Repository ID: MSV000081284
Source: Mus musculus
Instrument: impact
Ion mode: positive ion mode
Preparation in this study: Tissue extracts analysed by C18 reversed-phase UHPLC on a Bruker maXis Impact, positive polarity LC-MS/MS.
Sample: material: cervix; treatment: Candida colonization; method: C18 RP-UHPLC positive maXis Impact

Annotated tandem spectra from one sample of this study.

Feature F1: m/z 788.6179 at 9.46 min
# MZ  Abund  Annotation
184.0738  999  C5H15NO4P+
185.0758  69
605.5508  155  C39H73O4+ loss of C5H14NO4P
606.5559  67
786.5374  79
787.0389  58
788.6199  111  C44H87NO8P+ precursor
Identity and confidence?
PC 36:1, C44H86NO8P, [M+H]+; phosphatidylcholine by its class-specific fragments.

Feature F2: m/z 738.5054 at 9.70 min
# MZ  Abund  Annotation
119.0855  83  C9H11+
158.9653  95
184.0726  70
226.9507  146
265.9635  61
311.2606  484  C22H33N+•
312.2592  86
330.2857  113
352.8386  66
597.4897  999  C39H65O4+ loss of C2H8NO4P
598.4901  526
599.4966  92
736.4792  75
736.8240  171
What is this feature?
The ion is C41H73NO8P+. Class: Glycerophospholipids. (p = 1.00)

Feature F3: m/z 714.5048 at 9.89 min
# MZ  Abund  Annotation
109.1037  54
121.1014  71  C9H13+
255.2318  224  C16H31O2+
283.2638  296  C18H35O2+
306.2823  63
312.2880  125
330.8850  63
340.3251  92
398.8774  61
420.8615  54
573.4882  999  C37H65O4+ loss of C2H8NO4P
574.4913  391
575.4979  68
645.4783  58
What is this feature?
Level 3: PE 34:3 | C39H72NO8P | [M+H]+. Sum composition; the individual chains are not resolved.

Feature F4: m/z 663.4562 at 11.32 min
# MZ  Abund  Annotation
90.9757  76
158.9647  128
226.9520  213
439.2024  238  C26H32O4P+
440.2042  94
495.2671  999  C30H40O4P+ loss of C12H24
496.2704  375
551.3293  871  C34H48O4P+ loss of C8H16
552.3322  342
553.3387  64
607.3924  510  C38H56O4P+ loss of C4H8
608.3939  223
609.4006  51
663.4549  166  C42H64O4P+ precursor
What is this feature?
[M+H]+ of Tris(2,4-di-tert-butylphenyl)phosphate (C42H63O4P); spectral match. CC(C)(C)c1ccc(OP(=O)(Oc2ccc(C(C)(C)C)cc2C(C)(C)C)Oc2ccc(C(C)(C)C)cc2C(C)(C)C)c(C(C)(C)C)c1
